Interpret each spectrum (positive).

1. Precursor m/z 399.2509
strong (>30%): 199.0732 [C6H16O5P+] 299.1615 [C12H28O6P+ (piece *OP(=O)(OCCOCCCC)OCCOCCCC)] 399.2512 [precursor]
medium (5-30%): 83.0857 [C6H11+] 98.9843 [H4O4P+] 101.0962 [C6H13O+ (piece *CCOCCCC)] 143.0106 [C2H8O5P+]
weak (<5%): 124.9999 [C2H6O4P+] 225.0889 [C8H18O5P+] 243.0993 [C8H20O6P+]
-> C18H39O7P, seen as [M+H]+. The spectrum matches Tri(butoxyethyl)phosphate, CCCCOCCOP(=O)(OCCOCCCC)OCCOCCCC (MSI level 2). No standard was run, so an isomer is possible. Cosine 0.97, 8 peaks. RT 5.3 min.

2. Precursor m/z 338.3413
strong (>30%): 338.3413 [precursor]
medium (5-30%): 81.0700 [C6H9+] 83.0856 [C6H11+] 95.0855 [C7H11+] 97.1012 [C7H13+] 109.1012 [C8H13+] 111.1168 [C8H15+] 114.0913 [C6H12NO+] 121.1011 [C9H13+] 135.1168 [C10H15+] 149.1325 [C11H17+] 303.3039 [C22H39+] 321.3149 [C22H41O+]
weak (<5%): 85.1012 [C6H13+] 86.0601 [C4H8NO+] 93.0699 [C7H9+] 97.0648 [C6H9O+] 100.0756 [C5H10NO+] 107.0855 [C8H11+] 111.0804 [C7H11O+] 123.1168 [C9H15+] 125.0961 [C8H13O+] 125.1324 [C9H17+] 128.1069 [C7H14NO+] 137.1325 [C10H17+] 139.1117 [C9H15O+] 142.1227 [C8H16NO+] 153.1274 [C10H17O+] 156.1384 [C9H18NO+] 163.1481 [C12H19+] 170.1540 [C10H20NO+] 177.1638 [C13H21+] 184.1696 [C11H22NO+] 191.1794 198.1852 [C12H24NO+] 240.2321 [C15H30NO+]
-> FA 22:1 amide, C22H43NO, [M+H]+ (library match). RT 6.1 min.

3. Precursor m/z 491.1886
strong (>30%): 459.1627 [C22H28NaO9+] 491.1888 [precursor]
medium (5-30%): 291.0471 [C12H12NaO7+] 321.1307 [C15H22NaO6+] 323.0735 [C13H16NaO8+]
weak (<5%): 279.1199 [C13H20NaO5+]
-> Likely formula C23H32O10 ([M+Na]+, ion C23H32NaO10+). RT 3.5 min.

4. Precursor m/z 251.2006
strong (>30%): 81.0701 [C6H9+] 95.0856 [C7H11+] 109.1013 [C8H13+] 251.2006 [precursor]
medium (5-30%): 79.0544 [C6H7+] 93.0700 [C7H9+] 107.0856 [C8H11+] 121.1013 [C9H13+] 123.1169 [C9H15+] 133.1013 [C10H13+] 135.1169 [C10H15+] 137.1326 [C10H17+] 149.1326 [C11H17+] 159.1170 161.1326 [C12H17+] 195.1381 [C12H19O2+] 215.1798 [C16H23+] 233.1902 [C16H25O+]
weak (<5%): 83.0857 [C6H11+] 97.1012 [C7H13+] 105.0700 119.0856 [C9H11+] 125.0962 131.0856 [C10H11+] 137.0962 145.1013 147.1169 149.0963 [C10H13O+] 151.1119 163.1119 [C11H15O+] 167.1068 173.1327 [C13H17+] 177.1275 [C12H17O+] 181.1225 [C11H17O2+] 191.1795 209.1538
-> Composition C16H27O2+; not identified further. Class: Fatty Acyls. RT 5.1 min.

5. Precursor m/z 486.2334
strong (>30%): 81.0701 [C6H9+] 123.1169 [C9H15+] 169.1225 [C10H17O2+]
medium (5-30%): 95.0492 [C6H7O+] 101.0598 [C5H9O2+] 130.0653 151.1121 [C10H15O+] 239.1281 [C13H19O4+] 437.1816 [C22H29O9+] 447.3470 486.2328 [precursor]
weak (<5%): 83.0493 [C5H7O+] 95.0855 109.0649 109.1014 163.0393 [C9H7O3+] 181.0496 337.1595 367.1703 448.3511 455.1674 469.2077 [C23H33O10+]
-> Likely formula C23H32O10 ([M+NH4]+, ion C23H36NO10+). RT 3.5 min.

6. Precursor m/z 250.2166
strong (>30%): 208.2061 [C14H26N+] 250.2165 [precursor]
medium (5-30%): 135.1169 [C10H15+] 138.0914 [C8H12NO+] 191.1795 [C14H23+] 209.1901 [C14H25O+]
weak (<5%): 83.0856 93.0699 107.0855 [C8H11+] 121.1012 [C9H13+] 124.0757 124.1121 149.1326 [C11H17+] 152.1434 [C10H18N+] 166.1591 194.1540 [C12H20NO+]
-> Composition C16H28NO+; not identified further. RT 4.7 min.

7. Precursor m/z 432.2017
strong (>30%): 83.0493 [C5H7O+] 152.1436 [C10H18N+] 414.1915 [C23H28NO6+] 432.2021 [precursor]
medium (5-30%): 110.0602 [C6H8NO+] 119.0493 [C8H7O+] 147.0442 [C9H7O2+] 180.1385 [C11H18NO+]
weak (<5%): 91.0542 96.0809 103.0543 268.1541
-> Level 4: C23H30NO7+. RT 4.0 min.

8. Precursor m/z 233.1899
strong (>30%): 215.1797 [C16H23+] 233.1900 [precursor]
medium (5-30%): 79.0544 [C6H7+] 81.0700 [C6H9+] 93.0699 [C7H9+] 95.0855 [C7H11+] 107.0855 [C8H11+] 119.0856 [C9H11+] 121.1012 [C9H13+] 131.0856 [C10H11+] 133.1012 [C10H13+] 135.1168 [C10H15+] 145.1012 [C11H13+] 147.1169 [C11H15+] 159.1169 [C12H15+] 161.1326 [C12H17+] 173.1326 [C13H17+]
weak (<5%): 83.0857 [C6H11+] 85.0649 91.0542 [C7H7+] 97.1012 99.0804 [C6H11O+] 105.0699 [C8H9+] 109.0648 [C7H9O+] 109.1012 [C8H13+] 117.0699 [C9H9+] 123.0804 [C8H11O+] 123.1168 [C9H15+] 137.0961 [C9H13O+] 149.0962 [C10H13O+] 149.1326 [C11H17+] 151.1118 [C10H15O+] 163.1118 [C11H15O+] 175.1482 [C13H19+] 187.1482 [C14H19+] 189.1638 [C14H21+]
-> Composition C16H25O+; not identified further. RT 3.7 min.

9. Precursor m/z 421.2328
strong (>30%): 421.2329 [precursor]
medium (5-30%): 146.9819 [C2H5NaO4P+] 321.1437 [C12H27NaO6P+] 339.1581
weak (<5%): 141.0887 [C6H14NaO2+] 142.9387 203.0444 [C6H13NaO4P+] 221.0553 [C6H15NaO5P+] 267.1200 349.1989
-> Likely formula C18H39O7P ([M+Na]+, ion C18H39NaO7P+). RT 5.3 min.
Chance of each structure for C18H39O7P [M+Na]+: Tri(butoxyethyl)phosphate, CCCCOCCOP(=O)(OCCOCCCC)OCCOCCCC (0.17) | other (0.83)

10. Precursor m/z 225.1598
strong (>30%): 157.0973 [C7H13N2O2+] 225.1599 [precursor]
medium (5-30%): 86.0965 [C5H12N+] 141.1022 [C7H13N2O+] 184.1696 187.1078
weak (<5%): 129.1022 207.1382
-> Composition C12H21N2O2+; not identified further. RT 3.4 min.

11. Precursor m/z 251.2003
strong (>30%): 81.0700 [C6H9+] 95.0855 [C7H11+] 109.1012 [C8H13+] 123.1168 [C9H15+] 251.2004 [precursor]
medium (5-30%): 79.0544 [C6H7+] 93.0699 [C7H9+] 107.0855 [C8H11+] 121.1012 [C9H13+] 133.1012 [C10H13+] 135.1168 [C10H15+] 137.1325 [C10H17+] 147.1168 [C11H15+] 149.1326 [C11H17+] 159.1169 161.1325 [C12H17+] 163.1118 [C11H15O+] 181.1223 [C11H17O2+] 195.1380 [C12H19O2+] 215.1796 [C16H23+] 233.1900 [C16H25O+]
weak (<5%): 83.0856 [C6H11+] 97.1012 [C7H13+] 119.0855 [C9H11+] 123.0804 125.0961 [C8H13O+] 131.0855 [C10H11+] 137.0961 145.1012 149.0962 [C10H13O+] 151.1118 167.1067 173.1325 [C13H17+] 177.1274 [C12H17O+] 191.1794 [C14H23+] 209.1536 [C13H21O2+]
-> Composition C16H27O2+; not identified further. Class: Fatty Acyls. RT 3.7 min.

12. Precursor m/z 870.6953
strong (>30%): 184.0735 [C5H15NO4P+] 870.6960 [precursor]
medium (5-30%): 86.0966 [C5H12N+] 124.9999 [C2H6O4P+]
-> Likely formula C50H96NO8P ([M+H]+, ion C50H97NO8P+). RT 5.6 min.

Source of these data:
Source: Methylobacter tundripaludum
MS platform: Q-Exactive
Preparation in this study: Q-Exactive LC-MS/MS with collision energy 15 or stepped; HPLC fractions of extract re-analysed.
Sample: method: stepped collision energy
Dataset: Methylobacter Natural Product Discovery
